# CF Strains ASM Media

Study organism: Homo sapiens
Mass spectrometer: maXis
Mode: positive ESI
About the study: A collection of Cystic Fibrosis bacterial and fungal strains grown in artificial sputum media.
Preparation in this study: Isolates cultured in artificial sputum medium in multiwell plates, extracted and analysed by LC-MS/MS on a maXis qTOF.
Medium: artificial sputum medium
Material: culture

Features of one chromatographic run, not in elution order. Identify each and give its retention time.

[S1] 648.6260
strong (>30%): 264.268 [C18H34N+] 282.278 [C18H36NO+]
medium (5-30%): 97.101 [C7H13+] 128.056 155.150 184.078 233.125 262.257 265.271 266.273 272.204 280.262 [C18H34NO+] 320.201 321.319 362.218 460.266 533.343 629.452 645.596
weak (<5%): 113.132 [C8H17+] 134.102 250.252 [C17H32N+] 252.267 [C17H34N+] 260.166 284.296 [C18H38NO+] 322.243 412.864 522.421
Level 3: Cer 18:1;O2/24:1 | C42H81NO3 | [M+H]+. Elutes at 613 s.

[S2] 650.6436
strong (>30%): 264.268 [C18H34N+] 265.268
medium (5-30%): 87.042 135.112 209.151 210.097 211.205 [C14H27O+] 229.289 242.291 252.269 [C17H34N+] 257.205 265.713 268.292 279.167 280.248 282.278 [C18H36NO+] 283.283 304.169 323.339 560.741 585.471 612.608 630.612 631.632 647.445 647.649 648.388 648.435
[M+H]+ of Cer 18:1;O2/24:0, C42H83NO3 (rule-based lipid annotation). Elutes at 647 s.

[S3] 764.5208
strong (>30%): 184.072 [C5H15NO4P+] 623.505 [C41H67O4+]
medium (5-30%): 109.098 120.088 124.999 [C2H6O4P+] 137.093 144.115 185.072 186.103 197.134 [C15H17+] 242.288 243.072 341.311 362.172 441.233 454.370 [C30H48NO2+] 508.270 576.403 [C30H59NO7P+] 578.533 [C40H68NO+] 603.565 621.537 624.511 645.366 664.283 761.569 762.505 762.592 762.610
Tentative composition C43H75NO8P+. Likely class: Glycerophospholipids. (p = 0.75). Elutes at 553 s.

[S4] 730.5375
strong (>30%): 184.073 [C5H15NO4P+] 589.519 [C38H69O4+]
medium (5-30%): 81.065 86.095 87.042 97.098 109.104 125.006 135.104 135.122 143.105 152.058 166.092 223.226 234.070 281.195 284.119 313.271 [C19H37O3+] 353.360 372.202 376.259 [C19H39NO4P+] 399.289 563.547 588.517 590.519 592.535 685.450 687.448
Ion formula C40H77NO8P+; adduct and structure open. Likely class: Glycerophospholipids. (p = 0.98). Elutes at 522 s.

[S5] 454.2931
strong (>30%): 313.271 [C19H37O3+]
medium (5-30%): 109.105 130.999 137.142 147.057 152.105 161.121 169.098 [C6H18O3P+] 175.151 184.070 198.056 202.108 [C9H16NO4+] 232.085 235.169 [C15H23O2+] 239.238 [C16H31O+] 247.170 [C16H23O2+] 257.247 [C16H33O2+] 257.317 258.249 283.014 284.685 295.174 314.271 [C18H36NO3+] 324.162 326.230 [C18H32NO4+] 342.286 371.163 392.143
Tentative composition C21H45NO7P+. Likely class: Glycerophospholipids. (p = 0.58). Elutes at 396 s.

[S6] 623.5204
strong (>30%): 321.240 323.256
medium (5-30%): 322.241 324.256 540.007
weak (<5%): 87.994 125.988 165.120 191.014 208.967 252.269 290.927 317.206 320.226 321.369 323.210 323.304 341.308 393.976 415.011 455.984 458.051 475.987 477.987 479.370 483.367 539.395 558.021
Ion formula C36H72NaO6+; adduct and structure open. (p = 0.94). Elutes at 465 s.

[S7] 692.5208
strong (>30%): 551.503 [C35H67O4+] 552.508
medium (5-30%): 95.087 [C7H11+] 99.082 102.988 120.972 216.061 237.954 239.232 252.111 254.243 267.125 [C14H19O5+] 282.284 283.118 283.283 313.274 [C19H37O3+] 314.275 318.280 [C21H36NO+] 351.162 436.301 470.248 527.344 550.854 552.582 553.510 580.519 629.432 690.415
Ion formula C37H75NO8P+; adduct and structure open. (p = 1.00). Elutes at 516 s.

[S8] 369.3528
strong (>30%): 93.069 [C7H9+] 105.068 109.101 [C8H13+] 147.117 [C11H15+]
medium (5-30%): 78.997 79.054 [C6H7+] 83.086 [C6H11+] 87.042 91.055 [C7H7+] 95.085 [C7H11+] 96.088 107.085 [C8H11+] 111.115 119.085 [C9H11+] 121.103 131.088 135.101 135.118 [C10H15+] 148.116 161.136 173.137 175.148 [C13H19+] 176.152 201.165 [C15H21+] 215.142 215.180 [C16H23+] 229.196 [C17H25+] 325.373
Ion formula C27H45+; adduct and structure open. (p = 0.93). Elutes at 711 s.

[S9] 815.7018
strong (>30%): 184.074 [C5H15NO4P+]
medium (5-30%): 124.997 [C4HN2O3+] 164.936 183.918 185.073 204.054 207.997 264.257 278.166 308.343 318.180 [C15H29NO4P+] 322.175 392.005 512.396 540.332 609.346 627.538 635.997 675.627 689.291 693.964 722.193 739.578 750.403 754.569 756.251 763.511 778.975
Lipid: SM 42:1;O2 (C47H95N2O6P, [M+H]+). Elutes at 496 s.

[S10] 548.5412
strong (>30%): 97.100 136.111 205.069 252.272 264.270 [C18H34N+] 268.260 275.121 278.245 282.279 [C18H36NO+] 286.985 296.252 299.346 309.326 313.189 333.088 377.174 425.399 475.301 545.372 545.489 546.399
medium (5-30%): 156.060 265.272 292.296 372.271 428.850 468.509 546.771
[M+H-H2O]+ of Cer 18:1;O2/18:0, C36H71NO3 (rule-based lipid annotation). Elutes at 665 s.

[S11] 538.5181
strong (>30%): 264.268 [C18H34N+] 282.281 [C18H36NO+]
medium (5-30%): 54.975 81.069 [C6H9+] 82.069 93.074 113.869 138.090 [C8H12NO+] 165.118 183.175 [C12H23O+] 190.119 195.063 209.121 235.111 256.261 258.129 262.114 264.121 265.275 272.129 281.301 284.296 [C18H38NO+] 299.307 310.312 [C20H40NO+] 311.300 318.174 345.131 520.510 [C34H66NO2+ loss of H2O]
[M+H]+ of Cer 18:1;O2/16:0, C34H67NO3 (rule-based lipid annotation). Double-bond positions are not determined. Elutes at 569 s.

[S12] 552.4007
strong (>30%): 264.267 [C18H34N+] 411.384 [C26H51O3+] 550.628
medium (5-30%): 107.052 133.085 136.087 163.086 183.064 [C9H11O4+] 185.081 [C9H13O4+] 186.850 193.160 [C13H21O+] 197.131 207.061 225.080 225.118 227.100 265.273 266.287 270.281 [C17H36NO+] 282.275 295.878 420.187 433.323 439.226 491.339 505.527 512.303 550.352
LPE 23:0, C28H58NO7P, [M+H]+; lysophosphatidylethanolamine by its class-specific fragments. Elutes at 563 s.

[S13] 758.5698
strong (>30%): 184.073 [C5H15NO4P+]
medium (5-30%): 86.096 [C5H12N+] 103.037 104.103 161.106 176.037 183.937 185.075 200.860 230.060 239.197 326.291 337.225 341.305 [C21H41O3+] 355.054 370.738 400.218 401.157 411.157 436.436 460.283 [C23H43NO6P+] 546.358 [C28H53NO7P+] 558.217 583.233 661.591 662.393 735.939 758.565 [C42H81NO8P+ precursor]
Lipid: PC 34:2 (C42H80NO8P, [M+H]+). Sum composition; the individual chains are not resolved. Elutes at 445 s.
